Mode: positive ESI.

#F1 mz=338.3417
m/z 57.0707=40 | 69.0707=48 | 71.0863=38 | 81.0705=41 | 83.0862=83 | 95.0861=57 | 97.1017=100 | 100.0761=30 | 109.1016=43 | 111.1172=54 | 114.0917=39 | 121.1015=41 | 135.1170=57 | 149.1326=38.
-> C22H43NO, seen as [M+H]+: FA 22:1 amide. Observed at 294 s.
Annotated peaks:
  57.0707 C4H9+
  69.0707 C5H9+
  71.0863 C5H11+
  81.0705 C6H9+
  83.0862 C6H11+
  95.0861 C7H11+
  97.1017 C7H13+
  100.0761 C5H10NO+
  109.1016 C8H13+
  111.1172 C8H15+
  114.0917 C6H12NO+
  121.1015 C9H13+
  135.1170 C10H15+
  149.1326 C11H17+

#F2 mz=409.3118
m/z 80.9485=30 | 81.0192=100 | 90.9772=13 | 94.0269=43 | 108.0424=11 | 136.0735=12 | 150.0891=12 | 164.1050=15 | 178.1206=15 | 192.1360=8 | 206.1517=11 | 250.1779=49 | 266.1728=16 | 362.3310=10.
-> No annotation. Observed at 310 s.

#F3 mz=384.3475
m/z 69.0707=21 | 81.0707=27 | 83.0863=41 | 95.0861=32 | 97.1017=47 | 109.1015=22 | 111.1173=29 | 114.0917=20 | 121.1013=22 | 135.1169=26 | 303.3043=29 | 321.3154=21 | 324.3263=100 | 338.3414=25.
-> Ion formula C23H46NO3+; adduct and structure open. Observed at 300 s.
Annotated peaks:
  69.0707 C5H9+
  81.0707 C6H9+
  83.0863 C6H11+
  95.0861 C7H11+
  97.1017 C7H13+
  109.1015 C8H13+
  111.1173 C8H15+
  114.0917 C6H12NO+
  121.1013 C9H13+
  135.1169 C10H15+
  321.3154 C22H41O+ (loss of CH5NO2)
  324.3263 C21H42NO+ (loss of C2H4O2)
  338.3414 C22H44NO+ (loss of CH2O2)

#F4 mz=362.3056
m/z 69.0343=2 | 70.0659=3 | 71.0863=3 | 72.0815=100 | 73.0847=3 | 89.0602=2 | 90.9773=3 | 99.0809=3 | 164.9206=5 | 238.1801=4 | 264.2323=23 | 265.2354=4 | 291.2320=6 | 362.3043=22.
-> Ion formula C23H40NO2+; adduct and structure open. Class: Pyrrolidines. Observed at 300 s.
Annotated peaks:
  72.0815 C4H10N+
  264.2323 C17H30NO+ (loss of C6H10O)
  291.2320 C19H31O2+ (loss of C4H9N)
  362.3043 C23H40NO2+ (precursor)

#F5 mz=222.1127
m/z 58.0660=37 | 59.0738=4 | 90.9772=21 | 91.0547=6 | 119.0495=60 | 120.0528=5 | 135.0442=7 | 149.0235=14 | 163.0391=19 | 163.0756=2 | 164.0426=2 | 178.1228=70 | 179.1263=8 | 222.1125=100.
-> Ion formula C12H16NO3+; adduct and structure open. Observed at 300 s.
Candidates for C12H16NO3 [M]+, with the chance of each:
  C[N+](C)(C)CC(=O)c1ccc(C(=O)O)cc1 (in silico) (9%)
  C[N+](C)(C)C(C(=O)O)C(=O)c1ccccc1 (in silico) (7%)
  not listed (84%)
Annotated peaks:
  58.0660 C3H8N+
  91.0547 C7H7+
  119.0495 C8H7O+
  135.0442 C8H7O2+ (loss of C4H9NO)
  149.0235 C8H5O3+ (loss of C4H11N)
  163.0391 C9H7O3+ (loss of C3H9N)
  178.1228 C11H16NO+ (loss of CO2)
  222.1125 C12H16NO3+ (precursor)

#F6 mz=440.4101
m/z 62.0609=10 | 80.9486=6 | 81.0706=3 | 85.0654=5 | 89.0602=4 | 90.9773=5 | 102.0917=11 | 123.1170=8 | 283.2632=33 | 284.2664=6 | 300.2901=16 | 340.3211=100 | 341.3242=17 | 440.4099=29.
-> Likely formula C27H53NO3 ([M+H]+, ion C27H54NO3+). Observed at 304 s.
Candidates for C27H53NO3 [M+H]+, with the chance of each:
  CCCCCCCCCCCCCCCC(=O)OCCN1C(C)(C)CC(O)CC1(C)C (in silico) (20%)
  not listed (80%)
Annotated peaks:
  62.0609 C2H8NO+
  85.0654 C5H9O+
  102.0917 C5H12NO+
  283.2632 C18H35O2+
  300.2901 C18H38NO2+
  340.3211 C21H42NO2+
  440.4099 C27H54NO3+ (precursor)

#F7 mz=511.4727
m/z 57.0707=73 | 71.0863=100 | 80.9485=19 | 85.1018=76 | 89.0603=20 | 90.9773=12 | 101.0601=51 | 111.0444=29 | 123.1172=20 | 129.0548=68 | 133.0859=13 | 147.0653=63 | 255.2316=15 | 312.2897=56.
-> Ion formula C32H63O4+; adduct and structure open. Observed at 300 s.
Annotated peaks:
  57.0707 C4H9+
  71.0863 C5H11+
  85.1018 C6H13+
  101.0601 C5H9O2+
  111.0444 C6H7O2+
  129.0548 C6H9O3+
  147.0653 C6H11O4+
  255.2316 C16H31O2+

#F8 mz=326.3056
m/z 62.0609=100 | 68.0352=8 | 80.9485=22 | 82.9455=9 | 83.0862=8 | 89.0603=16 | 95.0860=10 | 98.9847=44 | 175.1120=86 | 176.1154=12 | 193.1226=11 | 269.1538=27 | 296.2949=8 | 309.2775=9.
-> N-acylethanolamine; NAE 18:1; C20H39NO2; [M+H]+. Observed at 301 s.
Annotated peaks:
  62.0609 C2H8NO+
  83.0862 C6H11+
  95.0860 C7H11+
  296.2949 C19H38NO+ (loss of CH2O)

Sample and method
Source: Mus musculus
MS platform: Q Exactive Plus
Strain: Neuro-2a
Treatment: imidacloprid
Material: cells
Title: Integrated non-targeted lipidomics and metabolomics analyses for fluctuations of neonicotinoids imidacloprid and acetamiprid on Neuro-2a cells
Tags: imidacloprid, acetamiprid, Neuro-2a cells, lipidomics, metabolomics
